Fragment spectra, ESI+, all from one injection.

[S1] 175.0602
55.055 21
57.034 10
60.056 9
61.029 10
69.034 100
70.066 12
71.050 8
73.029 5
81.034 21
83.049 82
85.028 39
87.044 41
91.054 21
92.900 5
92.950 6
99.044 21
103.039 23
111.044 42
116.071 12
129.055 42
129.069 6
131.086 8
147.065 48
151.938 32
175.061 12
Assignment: The ion is best explained as C7H11O5+. Elutes at 3.1 min.
Fragment ions: m/z 55.055 C4H7+ loss of C3H4O5; m/z 57.034 C3H5O+ loss of C4H6O4; m/z 61.029 C2H5O2+ loss of C5H6O3; m/z 69.034 C4H5O+ loss of C3H6O4; m/z 71.050 C4H7O+ loss of C3H4O4; m/z 73.029 C3H5O2+ loss of C4H6O3; m/z 81.034 C5H5O+ loss of C2H6O4; m/z 83.049 C5H7O+ loss of C2H4O4; m/z 85.028 C4H5O2+ loss of C3H6O3; m/z 87.044 C4H7O2+ loss of C3H4O3; m/z 99.044 C5H7O2+ loss of C2H4O3; m/z 103.039 C4H7O3+ loss of C3H4O2; m/z 111.044 C6H7O2+ loss of CH2O2 + H2O; m/z 129.055 C6H9O3+ loss of CH2O2; m/z 147.065 C6H11O4+ loss of CO; m/z 175.061 C7H11O5+ precursor

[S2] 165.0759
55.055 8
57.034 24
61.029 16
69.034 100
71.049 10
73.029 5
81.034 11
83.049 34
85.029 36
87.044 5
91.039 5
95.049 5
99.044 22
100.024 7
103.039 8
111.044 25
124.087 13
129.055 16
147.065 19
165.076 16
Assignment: The ion is C6H13O5+. Elutes at 3.1 min.
Fragment ions: m/z 55.055 C4H7+ loss of C2H6O5; m/z 57.034 C3H5O+ loss of C3H8O4; m/z 61.029 C2H5O2+ loss of C4H8O3; m/z 69.034 C4H5O+ loss of C2H8O4; m/z 71.049 C4H7O+ loss of C2H6O4; m/z 73.029 C3H5O2+ loss of C3H8O3; m/z 81.034 C5H5O+ loss of CH8O4; m/z 83.049 C5H7O+ loss of CH6O4; m/z 85.029 C4H5O2+ loss of C2H8O3; m/z 87.044 C4H7O2+ loss of C2H6O3; m/z 91.039 C3H7O3+ loss of C3H6O2; m/z 99.044 C5H7O2+ loss of CH6O3; m/z 103.039 C4H7O3+ loss of C2H6O2; m/z 111.044 C6H7O2+ loss of 3 H2O; m/z 129.055 C6H9O3+ loss of 2 H2O; m/z 147.065 C6H11O4+ loss of H2O; m/z 165.076 C6H13O5+ precursor

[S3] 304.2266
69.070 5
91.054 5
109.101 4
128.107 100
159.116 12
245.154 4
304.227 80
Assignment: The ion is C19H30NO2+. Elutes at 3.1 min.
Fragment ions: m/z 69.070 C5H9+; m/z 91.054 C7H7+; m/z 109.101 C8H13+ loss of C11H17NO2; m/z 128.107 C7H14NO+ loss of C12H16O; m/z 159.116 C12H15+ loss of C7H15NO2; m/z 245.154 C16H21O2+ loss of C3H9N; m/z 304.227 C19H30NO2+ precursor

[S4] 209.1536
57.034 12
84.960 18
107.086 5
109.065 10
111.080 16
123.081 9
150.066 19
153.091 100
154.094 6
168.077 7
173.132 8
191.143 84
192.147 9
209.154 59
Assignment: The ion is C13H21O2+. Elutes at 2.5 min.
Fragment ions: m/z 57.034 C3H5O+ loss of C10H16O; m/z 107.086 C8H11+ loss of C5H10O2; m/z 109.065 C7H9O+ loss of C6H12O; m/z 111.080 C7H11O+ loss of C6H10O; m/z 123.081 C8H11O+ loss of C5H10O; m/z 153.091 C9H13O2+ loss of C4H8; m/z 173.132 C13H17+ loss of 2 H2O; m/z 191.143 C13H19O+ loss of H2O; m/z 209.154 C13H21O2+ precursor

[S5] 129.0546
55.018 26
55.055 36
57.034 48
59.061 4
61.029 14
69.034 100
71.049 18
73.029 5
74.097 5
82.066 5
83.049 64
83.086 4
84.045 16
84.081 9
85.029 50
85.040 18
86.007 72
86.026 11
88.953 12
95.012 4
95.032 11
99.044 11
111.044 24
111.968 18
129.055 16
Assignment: The ion is C6H9O3+. May be an in-source fragment. Elutes at 3.1 min.
Fragment ions: m/z 55.018 C3H3O+ loss of C3H6O2; m/z 55.055 C4H7+ loss of C2H2O3; m/z 57.034 C3H5O+ loss of C3H4O2; m/z 61.029 C2H5O2+ loss of C4H4O; m/z 69.034 C4H5O+ loss of C2H4O2; m/z 71.049 C4H7O+ loss of C2H2O2; m/z 73.029 C3H5O2+ loss of C3H4O; m/z 83.049 C5H7O+ loss of CH2O2; m/z 85.029 C4H5O2+ loss of C2H4O; m/z 95.012 C5H3O2+ loss of CH6O; m/z 99.044 C5H7O2+ loss of CH2O; m/z 111.044 C6H7O2+ loss of H2O; m/z 129.055 C6H9O3+ precursor

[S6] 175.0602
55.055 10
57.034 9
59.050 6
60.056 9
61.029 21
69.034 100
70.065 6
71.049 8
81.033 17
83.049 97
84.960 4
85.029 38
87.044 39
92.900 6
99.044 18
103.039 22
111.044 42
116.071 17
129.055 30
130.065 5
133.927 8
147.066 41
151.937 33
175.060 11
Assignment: The ion is C7H11O5+. Elutes at 2.9 min.
Fragment ions: m/z 55.055 C4H7+ loss of C3H4O5; m/z 57.034 C3H5O+ loss of C4H6O4; m/z 59.050 C3H7O+ loss of C4H4O4; m/z 61.029 C2H5O2+ loss of C5H6O3; m/z 69.034 C4H5O+ loss of C3H6O4; m/z 71.049 C4H7O+ loss of C3H4O4; m/z 81.033 C5H5O+ loss of C2H6O4; m/z 83.049 C5H7O+ loss of C2H4O4; m/z 85.029 C4H5O2+ loss of C3H6O3; m/z 87.044 C4H7O2+ loss of C3H4O3; m/z 99.044 C5H7O2+ loss of C2H4O3; m/z 103.039 C4H7O3+ loss of C3H4O2; m/z 111.044 C6H7O2+ loss of CH2O2 + H2O; m/z 129.055 C6H9O3+ loss of CH2O2; m/z 147.066 C6H11O4+ loss of CO; m/z 175.060 C7H11O5+ precursor

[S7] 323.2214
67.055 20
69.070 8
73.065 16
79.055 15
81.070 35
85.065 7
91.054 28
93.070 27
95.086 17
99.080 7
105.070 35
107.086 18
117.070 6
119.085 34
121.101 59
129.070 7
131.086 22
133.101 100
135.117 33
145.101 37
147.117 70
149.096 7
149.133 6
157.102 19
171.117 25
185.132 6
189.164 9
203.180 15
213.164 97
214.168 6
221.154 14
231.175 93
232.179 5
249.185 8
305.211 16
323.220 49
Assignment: The ion is C19H31O4+. Elutes at 3.4 min.
Fragment ions: m/z 67.055 C5H7+; m/z 69.070 C5H9+; m/z 73.065 C4H9O+; m/z 79.055 C6H7+; m/z 81.070 C6H9+; m/z 85.065 C5H9O+; m/z 91.054 C7H7+; m/z 93.070 C7H9+; m/z 95.086 C7H11+; m/z 99.080 C6H11O+; m/z 105.070 C8H9+; m/z 107.086 C8H11+; m/z 117.070 C9H9+; m/z 119.085 C9H11+; m/z 121.101 C9H13+; m/z 129.070 C10H9+ loss of C9H22O4; m/z 131.086 C10H11+ loss of C9H20O4; m/z 133.101 C10H13+ loss of C9H18O4; m/z 135.117 C10H15+ loss of C9H16O4; m/z 145.101 C11H13+ loss of C8H18O4; m/z 147.117 C11H15+ loss of C8H16O4; m/z 149.096 C10H13O+ loss of C9H18O3; m/z 149.133 C11H17+ loss of C8H14O4; m/z 157.102 C12H13+ loss of C7H18O4; m/z 171.117 C13H15+ loss of C6H16O4; m/z 189.164 C14H21+ loss of C5H10O4; m/z 203.180 C15H23+ loss of C4H8O4; m/z 213.164 C16H21+ loss of C3H10O4; m/z 221.154 C14H21O2+ loss of C5H10O2; m/z 231.175 C16H23O+ loss of C3H8O3; m/z 249.185 C16H25O2+ loss of C3H6O2; m/z 305.211 C19H29O3+ loss of H2O; m/z 323.220 C19H31O4+ precursor

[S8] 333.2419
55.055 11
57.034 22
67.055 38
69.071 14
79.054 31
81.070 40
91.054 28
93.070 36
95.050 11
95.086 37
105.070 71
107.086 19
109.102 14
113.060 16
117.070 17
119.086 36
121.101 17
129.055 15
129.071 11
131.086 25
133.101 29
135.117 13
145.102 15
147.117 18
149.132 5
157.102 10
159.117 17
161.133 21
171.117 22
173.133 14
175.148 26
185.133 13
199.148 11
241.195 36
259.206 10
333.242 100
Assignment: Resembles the [M+H]+ spectrum of Dihydrotestosterone (CC12CCC3C(CCC4CC(=O)CCC43C)C1CCC2O, m/z 291.2319); the precursor differs by +C2H2O. So [M+H]+ of C21H32O3. The formula is firmer than the structure. Elutes at 3.6 min.
Fragment ions: m/z 55.055 C4H7+; m/z 67.055 C5H7+; m/z 69.071 C5H9+; m/z 79.054 C6H7+; m/z 81.070 C6H9+; m/z 91.054 C7H7+; m/z 93.070 C7H9+; m/z 95.050 C6H7O+; m/z 95.086 C7H11+; m/z 105.070 C8H9+; m/z 107.086 C8H11+; m/z 109.102 C8H13+; m/z 113.060 C6H9O2+; m/z 117.070 C9H9+; m/z 119.086 C9H11+; m/z 121.101 C9H13+; m/z 129.071 C10H9+; m/z 131.086 C10H11+; m/z 133.101 C10H13+; m/z 135.117 C10H15+ loss of C11H18O3; m/z 145.102 C11H13+ loss of C10H20O3; m/z 147.117 C11H15+ loss of C10H18O3; m/z 157.102 C12H13+ loss of C9H20O3; m/z 159.117 C12H15+ loss of C9H18O3; m/z 161.133 C12H17+ loss of C9H16O3; m/z 171.117 C13H15+ loss of C8H18O3; m/z 173.133 C13H17+ loss of C8H16O3; m/z 185.133 C14H17+ loss of C7H16O3; m/z 199.148 C15H19+ loss of C6H14O3; m/z 333.242 C21H33O3+ precursor

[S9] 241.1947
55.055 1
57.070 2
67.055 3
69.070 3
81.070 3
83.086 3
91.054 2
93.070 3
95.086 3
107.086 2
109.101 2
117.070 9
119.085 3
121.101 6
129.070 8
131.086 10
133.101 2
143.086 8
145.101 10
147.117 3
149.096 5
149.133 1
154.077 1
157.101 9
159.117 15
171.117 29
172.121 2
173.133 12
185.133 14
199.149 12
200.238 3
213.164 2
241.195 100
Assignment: The ion is C18H25+. Elutes at 3.7 min.
Fragment ions: m/z 55.055 C4H7+ loss of C14H18; m/z 57.070 C4H9+ loss of C14H16; m/z 67.055 C5H7+ loss of C13H18; m/z 69.070 C5H9+ loss of C13H16; m/z 81.070 C6H9+ loss of C12H16; m/z 83.086 C6H11+ loss of C12H14; m/z 91.054 C7H7+ loss of C11H18; m/z 93.070 C7H9+ loss of C11H16; m/z 95.086 C7H11+ loss of C11H14; m/z 107.086 C8H11+ loss of C10H14; m/z 109.101 C8H13+ loss of C10H12; m/z 117.070 C9H9+ loss of C9H16; m/z 119.085 C9H11+ loss of C9H14; m/z 121.101 C9H13+ loss of C9H12; m/z 129.070 C10H9+ loss of C8H16; m/z 131.086 C10H11+ loss of C8H14; m/z 133.101 C10H13+ loss of C8H12; m/z 143.086 C11H11+ loss of C7H14; m/z 145.101 C11H13+ loss of C7H12; m/z 147.117 C11H15+ loss of C7H10; m/z 149.133 C11H17+ loss of C7H8; m/z 157.101 C12H13+ loss of C6H12; m/z 159.117 C12H15+ loss of C6H10; m/z 171.117 C13H15+ loss of C5H10; m/z 173.133 C13H17+ loss of C5H8; m/z 185.133 C14H17+ loss of C4H8; m/z 199.149 C15H19+ loss of C3H6; m/z 213.164 C16H21+ loss of C2H4; m/z 241.195 C18H25+ precursor

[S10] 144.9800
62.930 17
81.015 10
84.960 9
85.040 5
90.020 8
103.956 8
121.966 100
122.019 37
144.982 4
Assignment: No annotation. Elutes at 3.1 min.

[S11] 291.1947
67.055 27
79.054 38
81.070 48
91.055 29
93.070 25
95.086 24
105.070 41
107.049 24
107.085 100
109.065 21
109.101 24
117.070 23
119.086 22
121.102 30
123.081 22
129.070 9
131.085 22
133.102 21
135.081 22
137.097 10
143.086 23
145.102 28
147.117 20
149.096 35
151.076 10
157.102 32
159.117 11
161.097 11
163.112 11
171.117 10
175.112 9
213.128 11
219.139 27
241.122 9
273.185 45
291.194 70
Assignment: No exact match. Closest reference: FA 18:4;O ([M+H]+ 293.2111), shifted by -2.0157 (-H2). Ion C18H27O3+, neutral C18H26O3. Reads as two fewer hydrogens (one more ring or double bond). The scaffold is a hypothesis. Elutes at 3.7 min.
Fragment ions: m/z 67.055 C5H7+; m/z 79.054 C6H7+; m/z 81.070 C6H9+; m/z 91.055 C7H7+; m/z 93.070 C7H9+ loss of C11H18O3; m/z 95.086 C7H11+ loss of C11H16O3; m/z 105.070 C8H9+ loss of C10H18O3; m/z 107.049 C7H7O+ loss of C11H20O2; m/z 107.085 C8H11+ loss of C10H16O3; m/z 109.065 C7H9O+ loss of C11H18O2; m/z 109.101 C8H13+ loss of C10H14O3; m/z 117.070 C9H9+ loss of C9H18O3; m/z 119.086 C9H11+ loss of C9H16O3; m/z 121.102 C9H13+ loss of C9H14O3; m/z 123.081 C8H11O+ loss of C10H16O2; m/z 129.070 C10H9+ loss of C8H18O3; m/z 131.085 C10H11+ loss of C8H16O3; m/z 133.102 C10H13+ loss of C8H14O3; m/z 135.081 C9H11O+ loss of C9H16O2; m/z 137.097 C9H13O+ loss of C9H14O2; m/z 143.086 C11H11+ loss of C7H16O3; m/z 145.102 C11H13+ loss of C7H14O3; m/z 147.117 C11H15+ loss of C7H12O3; m/z 149.096 C10H13O+ loss of C8H14O2; m/z 157.102 C12H13+ loss of C6H14O3; m/z 159.117 C12H15+ loss of C6H12O3; m/z 161.097 C11H13O+ loss of C7H14O2; m/z 163.112 C11H15O+ loss of C7H12O2; m/z 171.117 C13H15+ loss of C5H12O3; m/z 175.112 C12H15O+ loss of C6H12O2; m/z 273.185 C18H25O2+ loss of H2O; m/z 291.194 C18H27O3+ precursor

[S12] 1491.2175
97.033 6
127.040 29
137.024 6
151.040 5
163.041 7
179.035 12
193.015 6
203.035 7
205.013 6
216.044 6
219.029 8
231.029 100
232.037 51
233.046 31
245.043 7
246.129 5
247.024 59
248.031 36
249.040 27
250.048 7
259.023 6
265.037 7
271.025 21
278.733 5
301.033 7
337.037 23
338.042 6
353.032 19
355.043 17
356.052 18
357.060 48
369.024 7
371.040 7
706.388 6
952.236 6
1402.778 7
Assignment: Unknown. Elutes at 2.8 min.

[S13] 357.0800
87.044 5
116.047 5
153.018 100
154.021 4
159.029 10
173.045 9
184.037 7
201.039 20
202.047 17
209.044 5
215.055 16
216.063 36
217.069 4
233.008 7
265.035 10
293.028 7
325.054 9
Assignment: No annotation. Elutes at 2.7 min.

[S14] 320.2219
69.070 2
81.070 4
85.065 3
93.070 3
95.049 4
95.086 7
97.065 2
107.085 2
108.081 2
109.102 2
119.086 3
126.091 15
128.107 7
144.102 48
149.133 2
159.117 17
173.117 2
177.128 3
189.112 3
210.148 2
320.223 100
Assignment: The ion is C19H30NO3+. Elutes at 2.7 min.
Fragment ions: m/z 69.070 C5H9+; m/z 81.070 C6H9+; m/z 85.065 C5H9O+; m/z 93.070 C7H9+; m/z 95.049 C6H7O+; m/z 95.086 C7H11+; m/z 97.065 C6H9O+; m/z 107.085 C8H11+; m/z 108.081 C7H10N+; m/z 109.102 C8H13+; m/z 119.086 C9H11+; m/z 126.091 C7H12NO+ loss of C12H18O2; m/z 128.107 C7H14NO+ loss of C12H16O2; m/z 144.102 C7H14NO2+ loss of C12H16O; m/z 149.133 C11H17+ loss of C8H13NO3; m/z 159.117 C12H15+ loss of C7H15NO3; m/z 173.117 C9H17O3+ loss of C10H13N; m/z 177.128 C12H17O+ loss of C7H13NO2; m/z 210.148 C12H20NO2+ loss of C7H10O; m/z 320.223 C19H30NO3+ precursor

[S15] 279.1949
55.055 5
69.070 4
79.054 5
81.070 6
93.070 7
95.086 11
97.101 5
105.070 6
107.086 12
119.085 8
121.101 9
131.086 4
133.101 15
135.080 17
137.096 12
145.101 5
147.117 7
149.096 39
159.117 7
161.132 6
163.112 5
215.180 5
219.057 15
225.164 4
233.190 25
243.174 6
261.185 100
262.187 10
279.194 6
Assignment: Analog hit: FA 18:2;O3 | [M+H-2H2O]+ | delta -14.0157 | -CH2. Ion formula C17H27O3+. Treat the relationship as a lead only. Elutes at 3.3 min.
Fragment ions: m/z 55.055 C4H7+; m/z 69.070 C5H9+; m/z 79.054 C6H7+; m/z 81.070 C6H9+ loss of C11H18O3; m/z 93.070 C7H9+ loss of C10H18O3; m/z 95.086 C7H11+ loss of C10H16O3; m/z 97.101 C7H13+ loss of C10H14O3; m/z 105.070 C8H9+ loss of C9H18O3; m/z 107.086 C8H11+ loss of C9H16O3; m/z 119.085 C9H11+ loss of C8H16O3; m/z 121.101 C9H13+ loss of C8H14O3; m/z 131.086 C10H11+ loss of C7H16O3; m/z 133.101 C10H13+ loss of C7H14O3; m/z 135.080 C9H11O+ loss of C8H16O2; m/z 137.096 C9H13O+ loss of C8H14O2; m/z 145.101 C11H13+ loss of C6H14O3; m/z 147.117 C11H15+ loss of C6H12O3; m/z 149.096 C10H13O+ loss of C7H14O2; m/z 159.117 C12H15+ loss of C5H12O3; m/z 161.132 C12H17+ loss of C5H10O3; m/z 163.112 C11H15O+ loss of C6H12O2; m/z 215.180 C16H23+ loss of CH2O2 + H2O; m/z 225.164 C17H21+ loss of 3 H2O; m/z 233.190 C16H25O+ loss of CH2O2; m/z 243.174 C17H23O+ loss of 2 H2O; m/z 261.185 C17H25O2+ loss of H2O; m/z 279.194 C17H27O3+ precursor

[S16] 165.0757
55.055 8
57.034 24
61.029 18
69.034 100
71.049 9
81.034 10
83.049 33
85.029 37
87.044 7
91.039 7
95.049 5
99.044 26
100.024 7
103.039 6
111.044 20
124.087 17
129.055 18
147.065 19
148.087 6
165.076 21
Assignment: The ion is C6H13O5+. Class: Organooxygen compounds. Elutes at 3.3 min.
Fragment ions: m/z 55.055 C4H7+ loss of C2H6O5; m/z 57.034 C3H5O+ loss of C3H8O4; m/z 61.029 C2H5O2+ loss of C4H8O3; m/z 69.034 C4H5O+ loss of C2H8O4; m/z 71.049 C4H7O+ loss of C2H6O4; m/z 81.034 C5H5O+ loss of CH8O4; m/z 83.049 C5H7O+ loss of CH6O4; m/z 85.029 C4H5O2+ loss of C2H8O3; m/z 87.044 C4H7O2+ loss of C2H6O3; m/z 91.039 C3H7O3+ loss of C3H6O2; m/z 99.044 C5H7O2+ loss of CH6O3; m/z 103.039 C4H7O3+ loss of C2H6O2; m/z 111.044 C6H7O2+ loss of 3 H2O; m/z 129.055 C6H9O3+ loss of 2 H2O; m/z 147.065 C6H11O4+ loss of H2O; m/z 165.076 C6H13O5+ precursor

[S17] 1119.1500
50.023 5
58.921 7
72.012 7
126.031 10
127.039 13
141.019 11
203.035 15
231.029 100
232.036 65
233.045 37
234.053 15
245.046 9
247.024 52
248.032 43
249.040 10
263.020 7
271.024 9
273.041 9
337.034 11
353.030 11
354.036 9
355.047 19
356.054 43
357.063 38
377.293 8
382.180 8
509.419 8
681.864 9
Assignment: Unknown. Elutes at 2.6 min.

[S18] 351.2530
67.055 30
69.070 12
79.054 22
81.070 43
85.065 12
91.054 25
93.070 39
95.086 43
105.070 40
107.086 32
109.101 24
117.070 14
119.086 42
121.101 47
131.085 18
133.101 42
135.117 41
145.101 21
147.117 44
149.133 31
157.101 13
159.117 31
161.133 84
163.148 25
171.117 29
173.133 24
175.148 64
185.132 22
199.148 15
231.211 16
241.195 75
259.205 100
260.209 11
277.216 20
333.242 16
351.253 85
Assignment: The ion is C21H35O4+. Elutes at 3.7 min.
Fragment ions: m/z 67.055 C5H7+; m/z 69.070 C5H9+; m/z 79.054 C6H7+; m/z 81.070 C6H9+; m/z 85.065 C5H9O+; m/z 91.054 C7H7+; m/z 93.070 C7H9+; m/z 95.086 C7H11+; m/z 105.070 C8H9+; m/z 107.086 C8H11+; m/z 109.101 C8H13+; m/z 117.070 C9H9+; m/z 119.086 C9H11+; m/z 121.101 C9H13+; m/z 131.085 C10H11+; m/z 133.101 C10H13+; m/z 135.117 C10H15+; m/z 145.101 C11H13+; m/z 147.117 C11H15+; m/z 149.133 C11H17+; m/z 157.101 C12H13+ loss of C9H22O4; m/z 159.117 C12H15+ loss of C9H20O4; m/z 161.133 C12H17+ loss of C9H18O4; m/z 163.148 C12H19+ loss of C9H16O4; m/z 171.117 C13H15+ loss of C8H20O4; m/z 173.133 C13H17+ loss of C8H18O4; m/z 175.148 C13H19+ loss of C8H16O4; m/z 185.132 C14H17+ loss of C7H18O4; m/z 231.211 C17H27+ loss of C4H8O4; m/z 241.195 C18H25+ loss of C3H10O4; m/z 259.205 C18H27O+ loss of C3H8O3; m/z 277.216 C18H29O2+ loss of C3H6O2; m/z 333.242 C21H33O3+ loss of H2O; m/z 351.253 C21H35O4+ precursor

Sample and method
Source given for the study: environmental samples
Acquired on: Q Exactive
Preparation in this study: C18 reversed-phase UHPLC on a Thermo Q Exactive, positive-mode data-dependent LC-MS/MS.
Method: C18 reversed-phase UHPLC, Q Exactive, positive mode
Data set: EMP 500 Metabolomics
